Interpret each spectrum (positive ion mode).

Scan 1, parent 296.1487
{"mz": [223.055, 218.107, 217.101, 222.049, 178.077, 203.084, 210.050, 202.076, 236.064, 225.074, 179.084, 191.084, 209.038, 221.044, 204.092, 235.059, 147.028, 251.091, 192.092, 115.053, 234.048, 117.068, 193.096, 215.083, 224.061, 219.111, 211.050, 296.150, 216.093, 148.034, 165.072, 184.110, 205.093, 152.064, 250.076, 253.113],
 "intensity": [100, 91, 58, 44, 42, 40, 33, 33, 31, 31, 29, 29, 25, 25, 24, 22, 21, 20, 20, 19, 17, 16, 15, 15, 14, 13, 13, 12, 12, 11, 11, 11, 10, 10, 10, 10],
 "ion": ["C15H11S+ from *C=C1c2ccccc2CSc2ccccc21", "", "C17H13+ loss of C2H9NS", "", "", "C16H11+ loss of C3H11NS", "", "", "", "C15H13S+ from *C=C1c2ccccc2CSc2ccccc21", "C14H11+ loss of C5H11NS", "C15H11+ loss of C4H11NS", "", "", "", "", "", "C17H15S+ loss of C2H7N", "", "C9H7+ loss of C10H15NS", "", "C9H9+ loss of C10H13NS", "", "", "", "", "", "", "", "", "C10H13S+ loss of C9H9N", "C13H14N+ loss of C6H8S", "", "", "", ""]}
Best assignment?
[M+H]+ of C19H21NS: Dosulepin, CN(C)CCC=C1c2ccccc2CSc2ccccc21. Estimated probability 0.97. It comes off at 3.9 min.
Candidates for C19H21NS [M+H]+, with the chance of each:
Dosulepin, CN(C)CCC=C1c2ccccc2CSc2ccccc21, p=97%
none of these, p=3%

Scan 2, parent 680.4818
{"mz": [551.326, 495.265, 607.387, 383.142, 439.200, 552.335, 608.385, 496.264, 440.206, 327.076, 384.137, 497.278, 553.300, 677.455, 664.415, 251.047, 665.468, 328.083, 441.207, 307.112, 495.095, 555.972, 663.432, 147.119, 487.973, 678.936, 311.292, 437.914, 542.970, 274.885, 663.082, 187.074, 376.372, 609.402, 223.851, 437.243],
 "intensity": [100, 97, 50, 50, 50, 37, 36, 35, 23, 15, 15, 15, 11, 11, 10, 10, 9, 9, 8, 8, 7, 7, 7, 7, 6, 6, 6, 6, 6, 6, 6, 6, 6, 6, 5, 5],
 "ion": ["C34H48O4P+ loss of C8H19N", "C30H40O4P+ loss of C12H27N", "C38H56O4P+ loss of C4H11N", "C22H24O4P+", "C26H32O4P+", "", "C37H55NO4P+ loss of C5H12", "C29H39NO4P+ loss of C13H28", "", "", "C21H23NO4P+", "C30H42O4P+ loss of C12H25N", "", "", "", "", "", "", "", "", "", "", "", "", "", "", "", "", "", "", "", "", "", "C38H58O4P+ loss of C4H9N", "", ""]}
What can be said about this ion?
The ion is C42H67NO4P+. Class: Organic phosphoric acids and derivatives. Estimated probability 0.94. It comes off at 7.9 min.

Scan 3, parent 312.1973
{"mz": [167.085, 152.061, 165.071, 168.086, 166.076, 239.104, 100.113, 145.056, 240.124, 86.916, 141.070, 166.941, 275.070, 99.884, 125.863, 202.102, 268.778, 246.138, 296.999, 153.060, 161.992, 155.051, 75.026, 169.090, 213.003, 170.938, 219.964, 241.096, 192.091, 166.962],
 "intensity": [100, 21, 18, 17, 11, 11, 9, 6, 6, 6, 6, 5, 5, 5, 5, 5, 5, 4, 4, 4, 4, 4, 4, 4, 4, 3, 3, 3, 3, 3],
 "ion": ["C13H11+ loss of C7H15NO2", "", "C13H9+ loss of C7H17NO2", "", "", "C16H15O2+ loss of C4H11N", "C6H14N+", "", "", "", "C11H9+ loss of C9H17NO2", "", "", "", "", "", "", "", "", "", "", "", "", "", "", "", "", "", "", ""]}
What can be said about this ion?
The ion is C20H26NO2+. Estimated probability 0.92. It comes off at 3.5 min.

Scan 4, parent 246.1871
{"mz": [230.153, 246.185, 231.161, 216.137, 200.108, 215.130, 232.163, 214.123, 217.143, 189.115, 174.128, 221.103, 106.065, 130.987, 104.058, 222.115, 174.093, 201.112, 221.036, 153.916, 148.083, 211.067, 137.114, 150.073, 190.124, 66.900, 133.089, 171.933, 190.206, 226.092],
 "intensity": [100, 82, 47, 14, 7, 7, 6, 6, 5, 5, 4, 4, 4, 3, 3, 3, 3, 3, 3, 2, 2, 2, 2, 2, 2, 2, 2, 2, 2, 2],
 "ion": ["C15H20NO+ loss of CH4", "precursor", "", "C14H18NO+ loss of C2H6", "", "", "", "", "", "", "", "", "", "", "", "", "", "", "", "", "", "", "", "", "", "", "", "", "", ""]}
Annotation?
Ion C16H24NO+, likely [M+H]+ of C16H23NO; structure open. Estimated probability 0.92. It comes off at 6.5 min.
Candidates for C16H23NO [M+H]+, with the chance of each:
5,7-ditert-butyl-2-methyl-1,3-benzoxazole, Cc1nc2cc(C(C)(C)C)cc(C(C)(C)C)c2o1, p=33%
6,8-ditert-butyl-2H-pyrano[2,3-c]pyridine, CC(C)(C)c1cc2c(c(C(C)(C)C)n1)OCC=C2, p=4%
none of these, p=63%

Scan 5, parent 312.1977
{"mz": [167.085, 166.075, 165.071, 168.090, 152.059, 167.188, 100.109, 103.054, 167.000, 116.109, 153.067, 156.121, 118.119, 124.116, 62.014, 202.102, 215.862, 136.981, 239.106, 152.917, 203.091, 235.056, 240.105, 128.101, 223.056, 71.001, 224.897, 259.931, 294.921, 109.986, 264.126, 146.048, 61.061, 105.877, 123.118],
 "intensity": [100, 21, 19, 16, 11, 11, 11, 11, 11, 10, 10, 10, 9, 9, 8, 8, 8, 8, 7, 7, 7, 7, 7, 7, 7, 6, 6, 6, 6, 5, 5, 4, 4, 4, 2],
 "ion": ["C13H11+ loss of C7H15NO2", "", "C13H9+ loss of C7H17NO2", "", "", "", "", "C8H7+", "", "", "", "", "", "", "", "", "", "", "C16H15O2+ loss of C4H11N", "", "", "", "", "", "", "", "", "", "", "", "", "", "", "", ""]}
Annotation?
The ion is C20H26NO2+. Class: Benzene and substituted derivatives. Estimated probability 0.99. It comes off at 3.3 min.

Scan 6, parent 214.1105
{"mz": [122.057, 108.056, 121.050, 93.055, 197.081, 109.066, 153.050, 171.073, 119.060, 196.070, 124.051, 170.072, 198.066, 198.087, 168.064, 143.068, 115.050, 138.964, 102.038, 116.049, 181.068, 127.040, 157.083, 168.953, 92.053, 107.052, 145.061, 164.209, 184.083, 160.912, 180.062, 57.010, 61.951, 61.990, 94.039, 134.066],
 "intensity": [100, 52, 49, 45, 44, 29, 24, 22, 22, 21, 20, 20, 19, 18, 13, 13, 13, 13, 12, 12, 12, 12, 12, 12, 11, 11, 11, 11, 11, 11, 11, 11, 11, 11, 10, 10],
 "ion": ["", "C5H6N3+ from *c1ccc(=N)[nH]c1N", "C5H5N4+ loss of C6H7N", "", "C11H9N4+ loss of NH3", "", "", "", "C7H7N2+ loss of C4H5N3", "", "", "C10H8N3+ loss of CH4N2", "", "", "", "", "", "", "", "C8H6N+ loss of C3H6N4", "", "", "", "", "", "", "", "", "", "", "", "", "", "", "C4H4N3+ loss of C7H8N2", ""]}
What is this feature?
[M+H]+ of C11H11N5: phenazopyridine, N=c1ccc(N=Nc2ccccc2)c(N)[nH]1. Class: Pyridines and derivatives. Estimated probability 1.00. It comes off at 3.6 min.
Candidates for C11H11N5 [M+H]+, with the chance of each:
phenazopyridine, N=c1ccc(N=Nc2ccccc2)c(N)[nH]1, p=100%
none of these, p=0%

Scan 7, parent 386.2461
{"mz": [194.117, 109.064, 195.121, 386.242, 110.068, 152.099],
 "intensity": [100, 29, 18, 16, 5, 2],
 "ion": ["C11H16NO2+ from *CCN1C(=O)CC2(CCCC2)CC1=O", "C7H9O+ from *c1ccccc1OC", "", "precursor", "", ""]}
Best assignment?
[M+H]+ of C22H31N3O3: COc1ccccc1N1CCN(CCN2C(=O)CC3(CCCC3)CC2=O)CC1. Class: Diazinanes. Estimated probability 0.99. It comes off at 3.6 min.
Candidates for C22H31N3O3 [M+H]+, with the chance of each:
COc1ccccc1N1CCN(CCN2C(=O)CC3(CCCC3)CC2=O)CC1, p=99%
none of these, p=1%

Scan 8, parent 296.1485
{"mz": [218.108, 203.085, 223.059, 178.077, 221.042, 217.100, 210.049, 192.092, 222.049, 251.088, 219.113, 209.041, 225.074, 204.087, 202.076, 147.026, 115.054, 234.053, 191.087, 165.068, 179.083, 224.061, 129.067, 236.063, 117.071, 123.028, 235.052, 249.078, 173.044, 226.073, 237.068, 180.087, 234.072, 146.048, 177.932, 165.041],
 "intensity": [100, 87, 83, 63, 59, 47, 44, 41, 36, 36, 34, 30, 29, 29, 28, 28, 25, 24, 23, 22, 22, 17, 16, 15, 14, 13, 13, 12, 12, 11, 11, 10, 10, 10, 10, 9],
 "ion": ["", "C16H11+ loss of C3H11NS", "C15H11S+ loss of C4H11N", "", "", "C17H13+ loss of C2H9NS", "", "", "", "C17H15S+ loss of C2H7N", "", "C14H9S+ loss of C5H13N", "C15H13S+ loss of C4H9N", "", "", "C9H7S+ loss of C10H15N", "C9H7+ loss of C10H15NS", "", "", "C13H9+ loss of C6H13NS", "", "", "", "", "C9H9+ loss of C10H13NS", "C7H7S+ loss of C12H15N", "", "", "", "", "", "", "", "", "", ""]}
Best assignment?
The ion is C19H22NS+. Estimated probability 1.00. It comes off at 3.9 min.

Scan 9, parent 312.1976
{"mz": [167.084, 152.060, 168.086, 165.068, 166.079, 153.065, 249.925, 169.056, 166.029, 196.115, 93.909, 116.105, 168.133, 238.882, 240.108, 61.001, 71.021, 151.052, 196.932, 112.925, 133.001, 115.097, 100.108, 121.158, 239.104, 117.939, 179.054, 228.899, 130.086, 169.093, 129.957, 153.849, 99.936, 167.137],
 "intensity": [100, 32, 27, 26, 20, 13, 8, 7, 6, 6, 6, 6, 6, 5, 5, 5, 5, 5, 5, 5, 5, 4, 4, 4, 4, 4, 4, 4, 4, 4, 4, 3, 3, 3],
 "ion": ["C13H11+ loss of C7H15NO2", "", "", "C13H9+ loss of C7H17NO2", "", "", "", "", "", "", "", "C6H14NO+ loss of C14H12O", "", "", "", "", "", "C12H7+ loss of C8H19NO2", "", "", "", "", "", "", "C16H15O2+ loss of C4H11N", "", "", "", "", "", "", "", "", ""]}
Best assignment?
The ion is C20H26NO2+. Estimated probability 0.92. It comes off at 3.5 min.

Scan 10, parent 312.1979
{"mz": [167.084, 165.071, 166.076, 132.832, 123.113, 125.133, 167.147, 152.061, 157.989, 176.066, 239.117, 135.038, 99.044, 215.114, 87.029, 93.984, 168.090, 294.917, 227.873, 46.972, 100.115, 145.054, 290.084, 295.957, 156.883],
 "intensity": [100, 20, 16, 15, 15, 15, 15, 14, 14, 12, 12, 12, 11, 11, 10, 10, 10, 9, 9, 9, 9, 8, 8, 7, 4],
 "ion": ["C13H11+ loss of C7H15NO2", "C13H9+ loss of C7H17NO2", "", "", "", "C9H17+ loss of C11H9NO2", "", "", "", "", "", "", "C5H7O2+", "", "", "", "", "", "", "", "", "", "", "", ""]}
Annotation?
The ion is C20H26NO2+. Class: Benzene and substituted derivatives. Estimated probability 0.97. It comes off at 3.1 min.

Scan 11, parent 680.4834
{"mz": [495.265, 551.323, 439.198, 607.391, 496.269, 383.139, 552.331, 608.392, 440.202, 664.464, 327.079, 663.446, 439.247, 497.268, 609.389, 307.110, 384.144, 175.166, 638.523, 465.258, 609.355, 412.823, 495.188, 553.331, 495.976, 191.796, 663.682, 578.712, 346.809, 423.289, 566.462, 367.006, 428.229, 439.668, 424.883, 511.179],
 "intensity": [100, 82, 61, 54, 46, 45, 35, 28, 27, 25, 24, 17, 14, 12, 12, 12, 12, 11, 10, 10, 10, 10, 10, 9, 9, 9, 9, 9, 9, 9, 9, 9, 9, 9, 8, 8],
 "ion": ["C30H40O4P+ loss of C12H27N", "C34H48O4P+ loss of C8H19N", "C26H32O4P+", "C38H56O4P+ loss of C4H11N", "", "C22H24O4P+", "", "", "", "", "", "C42H64O4P+ loss of NH3", "", "", "", "", "", "", "", "C29H38O3P+", "", "", "", "", "", "", "", "", "", "", "", "", "C25H35NO3P+", "", "", ""]}
What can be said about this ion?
The ion is C42H67NO4P+. Class: Organic phosphoric acids and derivatives. Estimated probability 0.94. It comes off at 7.9 min.

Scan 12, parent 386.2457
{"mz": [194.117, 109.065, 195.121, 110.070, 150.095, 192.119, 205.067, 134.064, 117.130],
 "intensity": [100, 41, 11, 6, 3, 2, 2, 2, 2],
 "ion": ["C11H16NO2+ from *CCN1C(=O)CC2(CCCC2)CC1=O", "C7H9O+ from *c1ccccc1OC", "", "", "", "", "", "", ""]}
Best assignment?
[M+H]+ of C22H31N3O3: COc1ccccc1N1CCN(CCN2C(=O)CC3(CCCC3)CC2=O)CC1. Class: Diazinanes. Estimated probability 0.98. It comes off at 3.6 min.
Candidates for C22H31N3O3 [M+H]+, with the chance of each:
COc1ccccc1N1CCN(CCN2C(=O)CC3(CCCC3)CC2=O)CC1, p=98%
none of these, p=2%

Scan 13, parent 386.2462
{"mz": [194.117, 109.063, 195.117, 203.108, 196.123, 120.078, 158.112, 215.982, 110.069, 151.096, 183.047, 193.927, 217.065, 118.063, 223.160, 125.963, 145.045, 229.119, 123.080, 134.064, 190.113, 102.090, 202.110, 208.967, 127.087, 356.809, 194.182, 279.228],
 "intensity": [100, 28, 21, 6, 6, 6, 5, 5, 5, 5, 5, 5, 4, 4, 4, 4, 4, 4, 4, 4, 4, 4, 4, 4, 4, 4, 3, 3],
 "ion": ["C11H16NO2+ from *CCN1C(=O)CC2(CCCC2)CC1=O", "C7H9O+ from *c1ccccc1OC", "C15H15+ loss of C7H17N3O3", "C13H15O2+ loss of C9H17N3O", "", "", "", "", "", "", "", "", "", "", "", "", "", "C15H17O2+ loss of C7H15N3O", "C8H11O+", "", "", "", "", "", "", "", "", ""]}
Which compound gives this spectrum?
[M+H]+ of C22H31N3O3: COc1ccccc1N1CCN(CCN2C(=O)CC3(CCCC3)CC2=O)CC1. Class: Diazinanes. Estimated probability 0.95. It comes off at 3.4 min.
Candidates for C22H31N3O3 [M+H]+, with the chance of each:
COc1ccccc1N1CCN(CCN2C(=O)CC3(CCCC3)CC2=O)CC1, p=95%
none of these, p=5%

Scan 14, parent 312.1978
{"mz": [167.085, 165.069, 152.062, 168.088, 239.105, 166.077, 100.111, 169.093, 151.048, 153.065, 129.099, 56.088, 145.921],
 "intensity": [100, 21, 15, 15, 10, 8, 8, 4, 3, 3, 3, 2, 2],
 "ion": ["C13H11+ loss of C7H15NO2", "C13H9+ loss of C7H17NO2", "", "", "C16H15O2+ loss of C4H11N", "", "C6H14N+", "", "", "", "", "", ""]}
Which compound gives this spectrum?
The ion is C20H26NO2+. Estimated probability 0.92. It comes off at 3.8 min.

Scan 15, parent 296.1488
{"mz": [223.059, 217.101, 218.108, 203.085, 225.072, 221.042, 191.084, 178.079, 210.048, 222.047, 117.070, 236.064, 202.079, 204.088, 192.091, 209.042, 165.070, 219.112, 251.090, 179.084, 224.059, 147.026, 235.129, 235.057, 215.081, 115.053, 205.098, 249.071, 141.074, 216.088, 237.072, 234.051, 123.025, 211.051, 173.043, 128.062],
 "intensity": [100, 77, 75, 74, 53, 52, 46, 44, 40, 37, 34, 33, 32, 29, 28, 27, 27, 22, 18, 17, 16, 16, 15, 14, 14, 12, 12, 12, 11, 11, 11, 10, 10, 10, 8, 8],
 "ion": ["C15H11S+ loss of C4H11N", "C17H13+ loss of C2H9NS", "", "C16H11+ loss of C3H11NS", "C15H13S+ loss of C4H9N", "", "C15H11+ loss of C4H11NS", "", "", "", "C9H9+ loss of C10H13NS", "", "", "", "", "C14H9S+ loss of C5H13N", "C13H9+ loss of C6H13NS", "", "C17H15S+ loss of C2H7N", "", "", "C9H7S+ loss of C10H15N", "", "", "", "C9H7+ loss of C10H15NS", "", "", "C8H13S+ loss of C11H9N", "", "C16H13S+ loss of C3H9N", "", "C7H7S+ loss of C12H15N", "", "C11H9S+ loss of C8H13N", ""]}
Best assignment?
The ion is C19H22NS+. Estimated probability 1.00. It comes off at 4.1 min.

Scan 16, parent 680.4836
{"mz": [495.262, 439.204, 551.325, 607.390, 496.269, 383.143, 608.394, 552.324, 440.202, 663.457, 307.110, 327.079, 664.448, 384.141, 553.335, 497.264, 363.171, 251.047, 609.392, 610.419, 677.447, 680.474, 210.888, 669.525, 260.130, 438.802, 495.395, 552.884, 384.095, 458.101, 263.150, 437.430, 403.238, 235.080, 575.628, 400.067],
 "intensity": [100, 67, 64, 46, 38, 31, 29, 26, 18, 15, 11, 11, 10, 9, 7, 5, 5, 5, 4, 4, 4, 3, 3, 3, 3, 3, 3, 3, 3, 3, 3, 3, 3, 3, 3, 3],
 "ion": ["C30H40O4P+ loss of C12H27N", "C26H32O4P+", "C34H48O4P+ loss of C8H19N", "C38H56O4P+ loss of C4H11N", "", "C22H24O4P+", "", "C33H47NO4P+ loss of C9H20", "C25H31NO4P+", "C42H64O4P+ loss of NH3", "", "", "C41H63NO4P+ loss of CH4", "", "", "", "", "", "", "", "", "precursor", "", "", "", "", "", "", "", "", "", "", "", "", "", ""]}
What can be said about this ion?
The ion is C42H67NO4P+. Class: Organic phosphoric acids and derivatives. Estimated probability 0.94. It comes off at 8.0 min.

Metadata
Mass spectrometer: maXis
Study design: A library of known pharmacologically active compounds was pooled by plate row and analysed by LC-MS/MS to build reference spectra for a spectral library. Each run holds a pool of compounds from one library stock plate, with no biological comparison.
Sample: run type: standard; extract: methanol; dose: 10 µM
Project: NIH Pharmacologically Active Library
Accession: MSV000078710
